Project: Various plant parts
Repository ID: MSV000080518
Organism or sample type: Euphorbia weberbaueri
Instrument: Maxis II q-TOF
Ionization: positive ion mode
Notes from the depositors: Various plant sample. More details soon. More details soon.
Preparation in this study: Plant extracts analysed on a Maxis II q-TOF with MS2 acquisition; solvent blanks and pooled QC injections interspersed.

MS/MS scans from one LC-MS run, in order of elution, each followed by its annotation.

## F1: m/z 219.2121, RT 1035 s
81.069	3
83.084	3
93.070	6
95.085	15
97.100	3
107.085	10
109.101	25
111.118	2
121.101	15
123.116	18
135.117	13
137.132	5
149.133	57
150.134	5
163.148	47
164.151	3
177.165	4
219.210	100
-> The ion is C16H27+.
Fragment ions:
  m/z 219.210 C16H27+ precursor
  m/z 177.165 C13H21+ loss of C3H6
  m/z 163.148 C12H19+ loss of C4H8
  m/z 149.133 C11H17+ loss of C5H10
  m/z 137.132 C10H17+ loss of C6H10
  m/z 135.117 C10H15+ loss of C6H12
  m/z 123.116 C9H15+ loss of C7H12
  m/z 121.101 C9H13+ loss of C7H14
  m/z 109.101 C8H13+ loss of C8H14
  m/z 107.085 C8H11+ loss of C8H16
  m/z 97.100 C7H13+ loss of C9H14
  m/z 95.085 C7H11+ loss of C9H16
  m/z 93.070 C7H9+ loss of C9H18
  m/z 83.084 C6H11+ loss of C10H16
  m/z 81.069 C6H9+ loss of C10H18

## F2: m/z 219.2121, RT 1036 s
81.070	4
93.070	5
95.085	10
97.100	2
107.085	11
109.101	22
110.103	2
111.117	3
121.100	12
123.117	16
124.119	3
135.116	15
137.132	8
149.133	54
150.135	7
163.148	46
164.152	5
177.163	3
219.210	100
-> The ion is C16H27+.
Fragment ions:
  m/z 219.210 C16H27+ precursor
  m/z 177.163 C13H21+ loss of C3H6
  m/z 163.148 C12H19+ loss of C4H8
  m/z 149.133 C11H17+ loss of C5H10
  m/z 137.132 C10H17+ loss of C6H10
  m/z 135.116 C10H15+ loss of C6H12
  m/z 123.117 C9H15+ loss of C7H12
  m/z 121.100 C9H13+ loss of C7H14
  m/z 111.117 C8H15+ loss of C8H12
  m/z 109.101 C8H13+ loss of C8H14
  m/z 107.085 C8H11+ loss of C8H16
  m/z 95.085 C7H11+ loss of C9H16
  m/z 93.070 C7H9+ loss of C9H18
  m/z 81.070 C6H9+ loss of C10H18

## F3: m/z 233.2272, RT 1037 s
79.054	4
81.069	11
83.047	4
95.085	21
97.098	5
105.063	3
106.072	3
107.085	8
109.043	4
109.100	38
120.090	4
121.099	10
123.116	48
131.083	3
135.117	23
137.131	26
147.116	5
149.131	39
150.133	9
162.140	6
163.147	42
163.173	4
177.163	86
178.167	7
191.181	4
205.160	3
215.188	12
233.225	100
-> The ion is C17H29+.
Fragment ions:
  m/z 233.225 C17H29+ precursor
  m/z 177.163 C13H21+ loss of C4H8
  m/z 163.147 C12H19+ loss of C5H10
  m/z 149.131 C11H17+ loss of C6H12
  m/z 147.116 C11H15+ loss of C6H14
  m/z 137.131 C10H17+ loss of C7H12
  m/z 135.117 C10H15+ loss of C7H14
  m/z 123.116 C9H15+ loss of C8H14
  m/z 109.100 C8H13+ loss of C9H16
  m/z 107.085 C8H11+ loss of C9H18
  m/z 95.085 C7H11+ loss of C10H18
  m/z 81.069 C6H9+ loss of C11H20
  m/z 79.054 C6H7+ loss of C11H22

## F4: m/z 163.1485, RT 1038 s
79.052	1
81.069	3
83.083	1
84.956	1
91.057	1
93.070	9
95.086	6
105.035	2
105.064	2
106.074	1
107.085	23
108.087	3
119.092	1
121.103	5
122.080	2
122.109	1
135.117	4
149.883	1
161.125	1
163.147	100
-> The ion is C12H19+.
Fragment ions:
  m/z 163.147 C12H19+ precursor
  m/z 135.117 C10H15+ loss of C2H4
  m/z 121.103 C9H13+ loss of C3H6
  m/z 107.085 C8H11+ loss of C4H8
  m/z 95.086 C7H11+ loss of C5H8
  m/z 93.070 C7H9+ loss of C5H10
  m/z 81.069 C6H9+ loss of C6H10
  m/z 79.052 C6H7+ loss of C6H12

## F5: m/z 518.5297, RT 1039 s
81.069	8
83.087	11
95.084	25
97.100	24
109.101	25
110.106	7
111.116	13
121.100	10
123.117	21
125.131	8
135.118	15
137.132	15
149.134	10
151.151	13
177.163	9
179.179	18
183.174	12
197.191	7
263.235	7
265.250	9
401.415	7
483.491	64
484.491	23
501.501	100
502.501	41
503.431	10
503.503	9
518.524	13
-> Ion formula probably C35H68NO+.
Fragment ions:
  m/z 518.524 C35H68NO+ precursor
  m/z 502.501 C34H64NO+ loss of CH4
  m/z 501.501 C35H65O+ loss of NH3
  m/z 484.491 C34H62N+ loss of CH6O
  m/z 483.491 C35H63+ loss of H2O + NH3
  m/z 401.415 C29H53+ loss of C6H15NO
  m/z 265.250 C18H33O+
  m/z 263.235 C18H31O+
  m/z 197.191 C13H25O+
  m/z 183.174 C12H23O+
  m/z 179.179 C13H23+
  m/z 177.163 C13H21+
  m/z 137.132 C10H17+
  m/z 135.118 C10H15+
  m/z 125.131 C9H17+
  m/z 123.117 C9H15+
  m/z 121.100 C9H13+
  m/z 111.116 C8H15+
  m/z 109.101 C8H13+
  m/z 97.100 C7H13+
  m/z 95.084 C7H11+
  m/z 83.087 C6H11+
  m/z 81.069 C6H9+

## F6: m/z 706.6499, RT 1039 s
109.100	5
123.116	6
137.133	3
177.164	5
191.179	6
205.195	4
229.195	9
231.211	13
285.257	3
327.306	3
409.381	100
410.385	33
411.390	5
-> Likely formula C48H80O2 ([M+NH4]+, ion C48H84NO2+). Likely class: Prenol lipids.
Fragment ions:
  m/z 409.381 C30H49+
  m/z 231.211 C17H27+
  m/z 229.195 C17H25+
  m/z 191.179 C14H23+
  m/z 177.164 C13H21+
  m/z 123.116 C9H15+
  m/z 109.100 C8H13+
Chance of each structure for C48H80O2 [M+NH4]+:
  CCCCCC=CCC=CCCCCCCCC(=O)OC1CCC2(C)C3=C(CCC2C1(C)C)C1(C)CCC(C(C)CCC=C(C)C)C1(C)CC3, p=0.36
  C=C(C)C1CCC2(C)CCC3(C)C(CCC4C5(C)CCC(OC(=O)CC=CCCCCCCCC=CCCCCC)C(C)(C)C5CCC43C)C12, p=0.10
  none of these, p=0.54

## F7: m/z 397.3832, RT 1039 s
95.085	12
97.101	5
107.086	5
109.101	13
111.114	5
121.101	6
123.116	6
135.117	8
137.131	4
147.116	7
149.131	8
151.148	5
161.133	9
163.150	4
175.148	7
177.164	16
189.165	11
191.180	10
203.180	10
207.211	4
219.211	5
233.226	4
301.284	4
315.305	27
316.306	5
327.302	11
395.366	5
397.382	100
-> The ion is C29H49+.
Fragment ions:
  m/z 397.382 C29H49+ precursor
  m/z 327.302 C24H39+ loss of C5H10
  m/z 315.305 C23H39+ loss of C6H10
  m/z 233.226 C17H29+ loss of C12H20
  m/z 219.211 C16H27+ loss of C13H22
  m/z 207.211 C15H27+ loss of C14H22
  m/z 203.180 C15H23+ loss of C14H26
  m/z 191.180 C14H23+
  m/z 189.165 C14H21+
  m/z 177.164 C13H21+
  m/z 175.148 C13H19+
  m/z 161.133 C12H17+
  m/z 151.148 C11H19+
  m/z 149.131 C11H17+
  m/z 147.116 C11H15+
  m/z 137.131 C10H17+
  m/z 135.117 C10H15+
  m/z 123.116 C9H15+
  m/z 121.101 C9H13+
  m/z 109.101 C8H13+
  m/z 107.086 C8H11+
  m/z 97.101 C7H13+
  m/z 95.085 C7H11+

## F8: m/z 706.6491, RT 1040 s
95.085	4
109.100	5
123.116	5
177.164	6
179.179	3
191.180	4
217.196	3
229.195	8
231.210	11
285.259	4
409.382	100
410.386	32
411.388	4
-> Likely formula C48H80O2 ([M+NH4]+, ion C48H84NO2+). Likely class: Prenol lipids.
Fragment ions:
  m/z 409.382 C30H49+
  m/z 231.210 C17H27+
  m/z 229.195 C17H25+
  m/z 177.164 C13H21+
  m/z 123.116 C9H15+
  m/z 109.100 C8H13+
Chance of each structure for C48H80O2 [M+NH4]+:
  CCCCCC=CCC=CCCCCCCCC(=O)OC1CCC2(C)C3=C(CCC2C1(C)C)C1(C)CCC(C(C)CCC=C(C)C)C1(C)CC3, p=0.36
  C=C(C)C1CCC2(C)CCC3(C)C(CCC4C5(C)CCC(OC(=O)CC=CCCCCCCCC=CCCCCC)C(C)(C)C5CCC43C)C12, p=0.10
  none of these, p=0.54
